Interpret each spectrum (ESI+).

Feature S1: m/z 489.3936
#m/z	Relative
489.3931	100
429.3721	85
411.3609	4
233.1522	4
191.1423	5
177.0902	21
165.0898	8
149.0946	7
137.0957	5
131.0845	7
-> The ion is C31H53O4+. Retention 346 s.
Peak formulas, by exact mass: 489.3931: C31H53O4+ precursor | 429.3721: C29H49O2+ (loss of C2H4O2) | 411.3609: C29H47O+ (loss of C2H6O3) | 233.1522: C15H21O2+ | 191.1423: C13H19O+ | 177.0902: C11H13O2+ | 165.0898: C10H13O2+ | 149.0946: C10H13O+ | 137.0957: C9H13O+ | 131.0845: C10H11+

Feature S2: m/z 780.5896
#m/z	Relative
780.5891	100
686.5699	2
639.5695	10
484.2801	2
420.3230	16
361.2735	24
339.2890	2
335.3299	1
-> Ion C45H83NO7P+, likely [M+H]+ of C45H82NO7P; structure open. Class: Glycerophospholipids. Retention 476 s.
Peak formulas, by exact mass: 780.5891: C45H83NO7P+ precursor | 639.5695: C43H75O3+ | 484.2801: C25H43NO6P+ | 361.2735: C23H37O3+ | 339.2890: C21H39O3+ | 335.3299: C23H43O+

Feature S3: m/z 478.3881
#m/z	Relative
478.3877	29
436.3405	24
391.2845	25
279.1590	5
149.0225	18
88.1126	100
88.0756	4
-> Ion formula probably C29H52NO4+. Retention 213 s.
Peak formulas, by exact mass: 478.3877: C29H52NO4+ precursor | 436.3405: C26H46NO4+ (loss of C3H6) | 391.2845: C24H39O4+ (loss of C5H13N) | 279.1590: C16H23O4+ | 149.0225: C8H5O3+ | 88.1126: C5H14N+ | 88.0756: C4H10NO+

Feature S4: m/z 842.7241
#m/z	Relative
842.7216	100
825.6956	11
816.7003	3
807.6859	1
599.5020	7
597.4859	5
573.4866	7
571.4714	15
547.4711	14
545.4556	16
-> Lipid: TG 50:5 (C53H92O6, [M+NH4]+). Retention 587 s.
Peak formulas, by exact mass: 842.7216: C53H96NO6+ precursor | 825.6956: C53H93O6+ (loss of NH3) | 816.7003: C51H94NO6+ (loss of C2H2) | 807.6859: C53H91O5+ (loss of H2O + NH3) | 599.5020: C39H67O4+ | 597.4859: C39H65O4+ | 573.4866: C37H65O4+ | 571.4714: C37H63O4+ | 547.4711: C35H63O4+ | 545.4556: C35H61O4+

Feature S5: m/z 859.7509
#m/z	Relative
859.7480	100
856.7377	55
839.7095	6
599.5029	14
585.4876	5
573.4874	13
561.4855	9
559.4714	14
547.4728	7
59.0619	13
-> Unknown. Retention 597 s.

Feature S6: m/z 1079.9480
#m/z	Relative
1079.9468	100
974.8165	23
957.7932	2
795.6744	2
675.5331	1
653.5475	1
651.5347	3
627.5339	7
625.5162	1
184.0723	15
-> Not annotated. Retention 626 s.

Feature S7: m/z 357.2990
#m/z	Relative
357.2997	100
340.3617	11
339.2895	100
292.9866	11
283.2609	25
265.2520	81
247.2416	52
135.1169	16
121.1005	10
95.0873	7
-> The ion is C21H41O4+. Class: Glycerolipids. Retention 179 s.
Peak formulas, by exact mass: 357.2997: C21H41O4+ precursor | 339.2895: C21H39O3+ (loss of H2O) | 283.2609: C18H35O2+ (loss of C3H6O2) | 265.2520: C18H33O+ (loss of C3H8O3) | 247.2416: C18H31+ | 135.1169: C10H15+ | 121.1005: C9H13+

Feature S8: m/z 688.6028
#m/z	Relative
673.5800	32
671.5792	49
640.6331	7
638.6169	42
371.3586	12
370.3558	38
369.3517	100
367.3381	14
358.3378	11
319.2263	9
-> The ion is C47H78NO2+. Class: Steroids and steroid derivatives. Retention 558 s.
Peak formulas, by exact mass: 671.5792: C47H75O2+ (loss of NH3) | 369.3517: C27H45+ | 367.3381: C27H43+

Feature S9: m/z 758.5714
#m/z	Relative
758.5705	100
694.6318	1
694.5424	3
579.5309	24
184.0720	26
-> Lipid: PC 34:2 (C42H80NO8P, [M+H]+). Retention 689 s.
Peak formulas, by exact mass: 758.5705: C42H81NO8P+ precursor | 694.5424: C37H77NO8P+ (loss of C5H4) | 184.0720: C5H15NO4P+

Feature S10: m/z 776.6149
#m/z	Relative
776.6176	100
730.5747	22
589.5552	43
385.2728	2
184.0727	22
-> phosphatidylcholine; PC 35:0; C43H86NO8P; [M+H]+. Retention 449 s.
Peak formulas, by exact mass: 776.6176: C43H87NO8P+ precursor | 730.5747: C41H81NO7P+ (loss of C2H6O) | 589.5552: C39H73O3+ | 184.0727: C5H15NO4P+

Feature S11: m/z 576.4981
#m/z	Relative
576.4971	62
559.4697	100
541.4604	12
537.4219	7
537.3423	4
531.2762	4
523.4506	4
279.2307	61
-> Ion C36H66NO4+, likely [M+NH4]+ of C36H62O4; structure open. Class: Fatty Acyls. Retention 254 s.
Peak formulas, by exact mass: 576.4971: C36H66NO4+ precursor | 559.4697: C36H63O4+ (loss of NH3) | 541.4604: C36H61O3+ (loss of H2O + NH3) | 523.4506: C36H59O2+ (loss of 2 H2O + NH3) | 279.2307: C18H31O2+

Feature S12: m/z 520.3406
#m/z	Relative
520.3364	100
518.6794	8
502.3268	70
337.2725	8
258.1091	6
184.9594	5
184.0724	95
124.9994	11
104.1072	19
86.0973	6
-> Fragments are those of a lysophosphatidylcholine. Mass fits LPC 18:2, C26H50NO7P, as [M+H]+. The chain is known only by its carbons and double bonds. Retention 78 s.
Peak formulas, by exact mass: 520.3364: C26H51NO7P+ precursor | 502.3268: C26H49NO6P+ (loss of H2O) | 337.2725: C21H37O3+ | 258.1091: C8H21NO6P+ | 184.0724: C5H15NO4P+ | 124.9994: C2H6O4P+ | 104.1072: C5H14NO+ | 86.0973: C5H12N+

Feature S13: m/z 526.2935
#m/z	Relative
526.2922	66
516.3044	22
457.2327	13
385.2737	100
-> Level 3: LPE 22:6 | C27H44NO7P | [M+H]+. The chain is known only by its carbons and double bonds. Retention 71 s.
Peak formulas, by exact mass: 526.2922: C27H45NO7P+ precursor | 457.2327: C23H38O7P+ (loss of C4H7N) | 385.2737: C25H37O3+

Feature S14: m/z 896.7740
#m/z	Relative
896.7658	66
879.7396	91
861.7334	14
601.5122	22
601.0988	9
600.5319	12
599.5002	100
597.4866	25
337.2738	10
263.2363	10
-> Level 3: TG 54:6 | C57H98O6 | [M+NH4]+. Only the total of carbons and double bonds is known. Retention 605 s.
Peak formulas, by exact mass: 896.7658: C57H102NO6+ precursor | 879.7396: C57H99O6+ (loss of NH3) | 861.7334: C57H97O5+ (loss of H2O + NH3) | 601.5122: C39H69O4+ | 600.5319: C39H70NO3+ | 599.5002: C39H67O4+ | 597.4866: C39H65O4+ | 337.2738: C21H37O3+ | 263.2363: C18H31O+

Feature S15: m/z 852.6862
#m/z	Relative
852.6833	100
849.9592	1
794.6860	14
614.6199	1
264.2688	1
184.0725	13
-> Lipid: PC O-42:4 (C50H94NO7P, [M+H]+). Sum composition; the individual chains are not resolved. Retention 506 s.
Peak formulas, by exact mass: 852.6833: C50H95NO7P+ precursor | 614.6199: C42H80NO+ | 264.2688: C18H34N+ | 184.0725: C5H15NO4P+

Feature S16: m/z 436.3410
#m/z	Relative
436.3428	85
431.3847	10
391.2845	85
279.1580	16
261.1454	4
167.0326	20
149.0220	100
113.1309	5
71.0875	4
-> Ion C26H46NO4+, likely [M+NH4]+ of C26H42O4; structure open. Class: Benzene and substituted derivatives. Retention 202 s.
Peak formulas, by exact mass: 436.3428: C26H46NO4+ precursor | 391.2845: C24H39O4+ (loss of C2H7N) | 279.1580: C16H23O4+ | 167.0326: C8H7O4+ | 149.0220: C8H5O3+ | 113.1309: C8H17+

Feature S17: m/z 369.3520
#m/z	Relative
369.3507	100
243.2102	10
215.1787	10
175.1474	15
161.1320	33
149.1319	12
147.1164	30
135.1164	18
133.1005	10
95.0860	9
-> The ion is C27H45+. Class: Steroids and steroid derivatives. Possibly formed in the source. Retention 660 s.
Peak formulas, by exact mass: 369.3507: C27H45+ precursor | 243.2102: C18H27+ | 215.1787: C16H23+ | 175.1474: C13H19+ | 161.1320: C12H17+ | 149.1319: C11H17+ | 147.1164: C11H15+ | 135.1164: C10H15+ | 133.1005: C10H13+ | 95.0860: C7H11+

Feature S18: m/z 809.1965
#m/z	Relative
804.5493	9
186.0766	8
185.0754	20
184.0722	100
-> Unknown. Retention 373 s.

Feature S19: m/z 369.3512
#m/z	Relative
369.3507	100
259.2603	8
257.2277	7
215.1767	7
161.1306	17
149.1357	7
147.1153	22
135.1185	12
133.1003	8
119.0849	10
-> The ion is C27H45+. Class: Steroids and steroid derivatives. Retention 624 s.
Peak formulas, by exact mass: 369.3507: C27H45+ precursor | 257.2277: C19H29+ | 161.1306: C12H17+ | 147.1153: C11H15+ | 133.1003: C10H13+ | 119.0849: C9H11+

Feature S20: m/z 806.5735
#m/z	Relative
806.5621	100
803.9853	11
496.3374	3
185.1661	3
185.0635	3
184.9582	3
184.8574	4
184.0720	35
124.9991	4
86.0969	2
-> Fragments are those of a phosphatidylcholine. Mass fits PC 38:6, C46H80NO8P, as [M+H]+. Only the total of carbons and double bonds is known. Retention 368 s.
Peak formulas, by exact mass: 806.5621: C46H81NO8P+ precursor | 184.0720: C5H15NO4P+ | 124.9991: C2H6O4P+ | 86.0969: C5H12N+

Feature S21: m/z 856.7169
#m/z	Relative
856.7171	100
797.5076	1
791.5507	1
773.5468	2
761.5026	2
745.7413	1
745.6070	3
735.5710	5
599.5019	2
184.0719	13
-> Level 3: PC O-42:2 | C50H98NO7P | [M+H]+. Only the total of carbons and double bonds is known. Retention 554 s.
Peak formulas, by exact mass: 856.7171: C50H99NO7P+ precursor | 745.6070: C43H86O7P+ | 184.0719: C5H15NO4P+

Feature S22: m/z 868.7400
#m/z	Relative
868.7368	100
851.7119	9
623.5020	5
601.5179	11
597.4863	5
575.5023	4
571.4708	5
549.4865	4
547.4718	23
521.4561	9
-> triacylglycerol; TG 52:6; C55H94O6; [M+NH4]+. Retention 599 s.
Peak formulas, by exact mass: 868.7368: C55H98NO6+ precursor | 851.7119: C55H95O6+ (loss of NH3) | 623.5020: C41H67O4+ | 601.5179: C39H69O4+ | 597.4863: C39H65O4+ | 575.5023: C37H67O4+ | 571.4708: C37H63O4+ | 549.4865: C35H65O4+ | 547.4718: C35H63O4+ | 521.4561: C33H61O4+

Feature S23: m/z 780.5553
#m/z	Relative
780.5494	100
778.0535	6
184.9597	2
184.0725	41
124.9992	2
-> phosphatidylcholine; PC 36:5; C44H78NO8P; [M+H]+. Sum composition; the individual chains are not resolved. Retention 347 s.
Peak formulas, by exact mass: 780.5494: C44H79NO8P+ precursor | 184.0725: C5H15NO4P+ | 124.9992: C2H6O4P+

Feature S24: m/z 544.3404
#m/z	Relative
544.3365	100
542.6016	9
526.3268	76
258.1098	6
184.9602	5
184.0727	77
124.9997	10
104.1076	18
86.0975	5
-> LPC 20:4, C28H50NO7P, [M+H]+; lysophosphatidylcholine by its class-specific fragments. Retention 79 s.
Peak formulas, by exact mass: 544.3365: C28H51NO7P+ precursor | 526.3268: C28H49NO6P+ (loss of H2O) | 184.0727: C5H15NO4P+ | 124.9997: C2H6O4P+ | 104.1076: C5H14NO+ | 86.0975: C5H12N+

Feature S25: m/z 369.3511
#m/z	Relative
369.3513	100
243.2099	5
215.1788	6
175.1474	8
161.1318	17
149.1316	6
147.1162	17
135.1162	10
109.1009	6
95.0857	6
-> The ion is C27H45+. Class: Steroids and steroid derivatives. Retention 637 s.
Peak formulas, by exact mass: 369.3513: C27H45+ precursor | 243.2099: C18H27+ | 215.1788: C16H23+ | 175.1474: C13H19+ | 161.1318: C12H17+ | 149.1316: C11H17+ | 147.1162: C11H15+ | 135.1162: C10H15+ | 109.1009: C8H13+ | 95.0857: C7H11+

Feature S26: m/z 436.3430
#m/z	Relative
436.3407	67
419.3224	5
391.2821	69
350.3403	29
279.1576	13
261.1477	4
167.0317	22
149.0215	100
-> The ion is C26H46NO4+. Class: Benzene and substituted derivatives. Retention 310 s.
Peak formulas, by exact mass: 436.3407: C26H46NO4+ precursor | 391.2821: C24H39O4+ (loss of C2H7N) | 350.3403: C23H44NO+ (loss of C3H2O3) | 279.1576: C16H23O4+ | 149.0215: C8H5O3+

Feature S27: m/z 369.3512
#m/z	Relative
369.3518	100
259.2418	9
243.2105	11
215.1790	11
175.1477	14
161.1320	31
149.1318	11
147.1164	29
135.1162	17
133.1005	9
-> The ion is C27H45+. Class: Steroids and steroid derivatives. Retention 647 s.
Peak formulas, by exact mass: 369.3518: C27H45+ precursor | 259.2418: C19H31+ | 243.2105: C18H27+ | 215.1790: C16H23+ | 175.1477: C13H19+ | 161.1320: C12H17+ | 149.1318: C11H17+ | 147.1164: C11H15+ | 135.1162: C10H15+ | 133.1005: C10H13+

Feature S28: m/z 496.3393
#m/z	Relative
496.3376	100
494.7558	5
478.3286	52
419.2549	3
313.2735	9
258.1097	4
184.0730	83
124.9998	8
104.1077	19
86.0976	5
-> LPC 16:0, C24H50NO7P, [M+H]+; lysophosphatidylcholine by its class-specific fragments. Retention 104 s.
Peak formulas, by exact mass: 496.3376: C24H51NO7P+ precursor | 478.3286: C24H49NO6P+ (loss of H2O) | 419.2549: C21H40O6P+ (loss of C3H11NO) | 313.2735: C19H37O3+ | 184.0730: C5H15NO4P+ | 124.9998: C2H6O4P+ | 104.1077: C5H14NO+ | 86.0976: C5H12N+

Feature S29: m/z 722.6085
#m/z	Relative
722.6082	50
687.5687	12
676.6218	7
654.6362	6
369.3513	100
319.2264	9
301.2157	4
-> [M+NH4]+ of CE 20:4;O2, C47H76O4. Retention 512 s.
Peak formulas, by exact mass: 722.6082: C47H80NO4+ precursor | 687.5687: C47H75O3+ (loss of H2O + NH3) | 369.3513: C27H45+ | 319.2264: C20H31O3+ | 301.2157: C20H29O2+

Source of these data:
Sample origin: Mus musculus
Study design: Mouse dams were fed control, Mediterranean or Western high-fat diets, with or without bisphenol A, before and during pregnancy and lactation. Offspring were weaned onto control diet and their plasma was profiled by untargeted LC-MS at 10 months. The study asks whether prenatal diet affects metabolic programming.
Treatment: maternal control diet plus BPA
Time: 10 months
Material: plasma
Dataset: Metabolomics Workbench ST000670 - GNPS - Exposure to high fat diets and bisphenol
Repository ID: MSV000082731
